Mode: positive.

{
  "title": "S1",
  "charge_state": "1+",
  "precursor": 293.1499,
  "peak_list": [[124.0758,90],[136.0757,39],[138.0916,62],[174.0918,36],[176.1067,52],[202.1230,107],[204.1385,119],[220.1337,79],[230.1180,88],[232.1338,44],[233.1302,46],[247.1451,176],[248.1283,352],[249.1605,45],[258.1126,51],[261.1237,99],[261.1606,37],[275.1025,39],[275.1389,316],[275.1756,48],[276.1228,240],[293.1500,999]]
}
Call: The ion is C15H21N2O4+. Eluted at 3.7 min.
Assigned peaks: 293.1500 C15H21N2O4+ precursor | 276.1228 C15H18NO4+ (NH3 lost) | 275.1389 C15H19N2O3+ (H2O lost) | 261.1237 C14H17N2O3+ (CH4O lost) | 258.1126 C15H16NO3+ (H2O + NH3 lost) | 249.1605 C14H21N2O2+ (CO2 lost) | 248.1283 C14H18NO3+ (CH3NO lost) | 247.1451 C14H19N2O2+ (CH2O2 lost) | 232.1338 C14H18NO2+ (CH3NO2 lost) | 230.1180 C14H16NO2+ (CH5NO2 lost) | 220.1337 C13H18NO2+ (C2H3NO2 lost) | 204.1385 C13H18NO+ (C2H3NO3 lost) | 202.1230 C13H16NO+ (C2H5NO3 lost) | 176.1067 C11H14NO+ | 174.0918 C11H12NO+ | 138.0916 C8H12NO+ | 136.0757 C8H10NO+ | 124.0758 C7H10NO+
Ranked candidates for C15H20N2O4 [M+H]+: 8% Bripiodionen, CC(C)C1OC(=C2C(=O)C(CC(N)=O)N=C2O)C=CC1C | 4% Epiderstatin, CC1CC(C)C(O)=NC1=CC(=O)CC1CC(=O)N=C(O)C1 | 88% other

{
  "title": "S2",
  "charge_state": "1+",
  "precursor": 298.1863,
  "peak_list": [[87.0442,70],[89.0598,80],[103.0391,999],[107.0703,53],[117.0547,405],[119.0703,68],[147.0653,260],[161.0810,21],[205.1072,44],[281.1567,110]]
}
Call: Ion C12H28NO7+, likely [M+NH4]+ of C12H24O7; structure open. Likely class: Carboxylic acids and derivatives. Eluted at 3.7 min.
Assigned peaks: 205.1072 C9H17O5+ (C3H11NO2 lost) | 147.0653 C6H11O4+ | 119.0703 C5H11O3+ | 117.0547 C5H9O3+ | 107.0703 C4H11O3+ | 103.0391 C4H7O3+ | 89.0598 C4H9O2+ | 87.0442 C4H7O2+
Ranked candidates for C12H24O7 [M+NH4]+: 25% COCCOCCOCCOCCOCC(=O)OC | 7% COCCOCCOCCOCC(=O)OCCOC (in silico) | 68% other

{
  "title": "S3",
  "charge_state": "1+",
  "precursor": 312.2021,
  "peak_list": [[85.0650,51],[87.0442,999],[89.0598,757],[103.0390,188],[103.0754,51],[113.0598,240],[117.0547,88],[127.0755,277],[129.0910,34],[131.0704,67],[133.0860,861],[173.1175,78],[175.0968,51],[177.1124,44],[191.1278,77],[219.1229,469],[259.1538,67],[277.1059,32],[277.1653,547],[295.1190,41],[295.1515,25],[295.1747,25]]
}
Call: Ion C13H30NO7+, likely [M+NH4]+ of C13H26O7; structure open. Eluted at 3.8 min.
Assigned peaks: 277.1653 C13H25O6+ (H2O + NH3 lost) | 259.1538 C13H23O5+ (2 H2O + NH3 lost) | 219.1229 C10H19O5+ (C3H11NO2 lost) | 191.1278 C9H19O4+ | 177.1124 C8H17O4+ | 133.0860 C6H13O3+ | 131.0704 C6H11O3+ | 127.0755 C7H11O2+ | 117.0547 C5H9O3+ | 113.0598 C6H9O2+ | 103.0754 C5H11O2+ | 103.0390 C4H7O3+ | 89.0598 C4H9O2+ | 87.0442 C4H7O2+ | 85.0650 C5H9O+

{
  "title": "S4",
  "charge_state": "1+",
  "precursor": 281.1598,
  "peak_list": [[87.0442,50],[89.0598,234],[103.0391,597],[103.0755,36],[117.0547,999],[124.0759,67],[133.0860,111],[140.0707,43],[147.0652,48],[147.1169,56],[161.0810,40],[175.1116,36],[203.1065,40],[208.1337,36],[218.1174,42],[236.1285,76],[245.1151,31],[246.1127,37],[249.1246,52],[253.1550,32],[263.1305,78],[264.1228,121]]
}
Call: Ion C12H25O7+, likely [M+H]+ of C12H24O7; structure open. Eluted at 3.8 min.
Assigned peaks: 147.1169 C11H15+ | 147.0652 C6H11O4+ | 133.0860 C6H13O3+ | 117.0547 C5H9O3+ | 103.0391 C4H7O3+ | 89.0598 C4H9O2+ | 87.0442 C4H7O2+

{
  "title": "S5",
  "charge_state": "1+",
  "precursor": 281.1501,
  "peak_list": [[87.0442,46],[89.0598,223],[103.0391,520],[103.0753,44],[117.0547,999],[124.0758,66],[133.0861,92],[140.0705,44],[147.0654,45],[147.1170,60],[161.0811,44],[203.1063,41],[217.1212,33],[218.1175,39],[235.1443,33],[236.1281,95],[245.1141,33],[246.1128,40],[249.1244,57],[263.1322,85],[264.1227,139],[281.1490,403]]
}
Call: Ion formula probably C14H21N2O4+. Eluted at 3.8 min.
Assigned peaks: 281.1490 C14H21N2O4+ precursor | 264.1227 C14H18NO4+ (NH3 lost) | 249.1244 C13H17N2O3+ (CH4O lost) | 236.1281 C13H18NO3+ (CH3NO lost) | 203.1063 C13H15O2+ (CH6N2O2 lost) | 161.0811 C7H13O4+ | 147.1170 C11H15+ | 147.0654 C6H11O4+ | 140.0705 C7H10NO2+ | 124.0758 C7H10NO+ | 117.0547 C5H9O3+ | 103.0753 C5H11O2+ | 103.0391 C4H7O3+ | 87.0442 C4H7O2+

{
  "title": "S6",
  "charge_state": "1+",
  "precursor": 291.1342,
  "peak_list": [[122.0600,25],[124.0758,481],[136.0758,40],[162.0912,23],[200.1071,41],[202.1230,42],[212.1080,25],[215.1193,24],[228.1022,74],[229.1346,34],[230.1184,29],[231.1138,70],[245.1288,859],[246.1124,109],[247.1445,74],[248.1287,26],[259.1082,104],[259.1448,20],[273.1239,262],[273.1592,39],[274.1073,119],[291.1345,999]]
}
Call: The ion is C15H19N2O4+. Eluted at 3.8 min.
Assigned peaks: 291.1345 C15H19N2O4+ precursor | 274.1073 C15H16NO4+ (NH3 lost) | 273.1239 C15H17N2O3+ (H2O lost) | 259.1082 C14H15N2O3+ (CH4O lost) | 247.1445 C14H19N2O2+ (CO2 lost) | 246.1124 C14H16NO3+ (CH3NO lost) | 245.1288 C14H17N2O2+ (CH2O2 lost) | 231.1138 C13H15N2O2+ (C2H4O2 lost) | 228.1022 C14H14NO2+ (CH5NO2 lost) | 202.1230 C13H16NO+ (C2H3NO3 lost) | 200.1071 C13H14NO+ (C2H5NO3 lost) | 136.0758 C8H10NO+ | 124.0758 C7H10NO+

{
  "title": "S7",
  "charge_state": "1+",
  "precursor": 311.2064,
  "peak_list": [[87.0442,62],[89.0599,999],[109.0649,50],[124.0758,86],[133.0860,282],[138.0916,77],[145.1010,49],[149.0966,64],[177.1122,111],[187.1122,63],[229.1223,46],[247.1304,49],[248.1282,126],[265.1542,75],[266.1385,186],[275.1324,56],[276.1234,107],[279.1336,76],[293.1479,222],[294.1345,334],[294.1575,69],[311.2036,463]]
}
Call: Ion C14H31O7+, likely [M+H]+ of C14H30O7; structure open. Eluted at 3.8 min.
Assigned peaks: 311.2036 C14H31O7+ precursor | 177.1122 C8H17O4+ | 149.0966 C10H13O+ | 145.1010 C11H13+ | 133.0860 C6H13O3+ | 109.0649 C7H9O+ | 89.0599 C4H9O2+ | 87.0442 C4H7O2+
Ranked candidates for C14H30O7 [M+H]+: 22% CCC(CO)(CO)COCCOCCOCCOCCO | 78% other

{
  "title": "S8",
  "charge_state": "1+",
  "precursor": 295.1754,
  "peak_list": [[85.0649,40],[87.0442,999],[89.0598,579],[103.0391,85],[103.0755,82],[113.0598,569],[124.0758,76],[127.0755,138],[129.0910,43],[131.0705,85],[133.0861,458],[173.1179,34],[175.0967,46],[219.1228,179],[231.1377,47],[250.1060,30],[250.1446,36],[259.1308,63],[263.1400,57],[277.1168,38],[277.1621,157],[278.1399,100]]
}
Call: Ion C13H27O7+, likely [M+H]+ of C13H26O7; structure open. Eluted at 3.9 min.
Assigned peaks: 219.1228 C10H19O5+ (C3H8O2 lost) | 175.0967 C8H15O4+ | 133.0861 C6H13O3+ | 131.0705 C6H11O3+ | 129.0910 C7H13O2+ | 127.0755 C7H11O2+ | 113.0598 C6H9O2+ | 103.0755 C5H11O2+ | 103.0391 C4H7O3+ | 89.0598 C4H9O2+ | 87.0442 C4H7O2+

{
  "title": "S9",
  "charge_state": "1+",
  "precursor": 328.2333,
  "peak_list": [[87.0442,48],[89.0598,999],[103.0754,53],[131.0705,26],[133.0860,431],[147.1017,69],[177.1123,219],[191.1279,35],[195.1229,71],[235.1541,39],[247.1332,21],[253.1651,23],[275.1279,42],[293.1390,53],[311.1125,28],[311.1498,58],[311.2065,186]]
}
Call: Ion C14H34NO7+, likely [M+NH4]+ of C14H30O7; structure open. Likely class: Organooxygen compounds. Eluted at 3.9 min.
Assigned peaks: 311.2065 C14H31O7+ (NH3 lost) | 195.1229 C8H19O5+ | 177.1123 C8H17O4+ | 147.1017 C7H15O3+ | 133.0860 C6H13O3+ | 103.0754 C5H11O2+ | 89.0598 C4H9O2+ | 87.0442 C4H7O2+
Ranked candidates for C14H30O7 [M+NH4]+: 10% OCCCOCCOCCOCCOCCOCCCO | 5% OCCCOCCCOCCOCCOCCOCCO (in silico) | 4% CC(O)COC(C)COCCOCCOCCOCCO (in silico) | 81% other

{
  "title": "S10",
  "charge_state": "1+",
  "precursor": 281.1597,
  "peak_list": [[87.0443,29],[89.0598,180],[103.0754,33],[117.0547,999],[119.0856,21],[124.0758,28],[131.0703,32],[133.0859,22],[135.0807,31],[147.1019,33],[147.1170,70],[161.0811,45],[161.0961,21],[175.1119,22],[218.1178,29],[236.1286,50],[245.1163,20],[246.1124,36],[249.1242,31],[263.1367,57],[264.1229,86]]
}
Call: Ion C12H25O7+, likely [M+H]+ of C12H24O7; structure open. Eluted at 3.9 min.
Assigned peaks: 161.0811 C7H13O4+ | 147.1170 C11H15+ | 117.0547 C5H9O3+ | 89.0598 C4H9O2+
Ranked candidates for C12H24O7 [M+H]+: 12% COCCOCCOCCOCCOCC(=O)OC | 6% COCCOCCOCCOCCOC(=O)COC | 82% other

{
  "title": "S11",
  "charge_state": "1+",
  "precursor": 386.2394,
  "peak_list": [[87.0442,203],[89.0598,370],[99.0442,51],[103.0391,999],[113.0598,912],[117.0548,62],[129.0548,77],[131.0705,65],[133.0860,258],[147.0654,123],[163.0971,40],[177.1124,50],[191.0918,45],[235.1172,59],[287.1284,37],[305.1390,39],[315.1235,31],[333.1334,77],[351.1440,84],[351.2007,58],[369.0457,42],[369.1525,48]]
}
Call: Ion C16H36NO9+, likely [M+NH4]+ of C16H32O9; structure open. Eluted at 3.9 min.
Assigned peaks: 351.2007 C16H31O8+ (H2O + NH3 lost) | 191.0918 C8H15O5+ | 177.1124 C8H17O4+ | 147.0654 C6H11O4+ | 133.0860 C6H13O3+ | 131.0705 C6H11O3+ | 129.0548 C6H9O3+ | 117.0548 C5H9O3+ | 113.0598 C6H9O2+ | 103.0391 C4H7O3+ | 99.0442 C5H7O2+ | 89.0598 C4H9O2+ | 87.0442 C4H7O2+

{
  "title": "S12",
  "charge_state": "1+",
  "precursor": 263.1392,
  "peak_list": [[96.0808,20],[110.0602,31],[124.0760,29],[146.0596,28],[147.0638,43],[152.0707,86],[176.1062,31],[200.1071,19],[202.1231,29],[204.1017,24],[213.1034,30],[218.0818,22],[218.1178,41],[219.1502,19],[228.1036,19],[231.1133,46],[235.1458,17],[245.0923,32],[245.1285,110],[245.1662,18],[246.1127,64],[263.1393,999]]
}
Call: The ion is C14H19N2O3+. Eluted at 3.9 min.
Assigned peaks: 263.1393 C14H19N2O3+ precursor | 246.1127 C14H16NO3+ (NH3 lost) | 245.1285 C14H17N2O2+ (H2O lost) | 231.1133 C13H15N2O2+ (CH4O lost) | 219.1502 C13H19N2O+ (CO2 lost) | 218.1178 C13H16NO2+ (CH3NO lost) | 218.0818 C12H12NO3+ (C2H7N lost) | 213.1034 C13H13N2O+ (CH6O2 lost) | 204.1017 C12H14NO2+ (C2H5NO lost) | 202.1231 C13H16NO+ (CH3NO2 lost) | 200.1071 C13H14NO+ (CH5NO2 lost) | 176.1062 C11H14NO+ (C3H5NO2 lost) | 152.0707 C8H10NO2+ | 146.0596 C9H8NO+ | 124.0760 C7H10NO+ | 110.0602 C6H8NO+ | 96.0808 C6H10N+

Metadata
Source given for the study: Ocean Environmental Samples
Acquired on: Q Exactive
Method: Q Exactive
Title: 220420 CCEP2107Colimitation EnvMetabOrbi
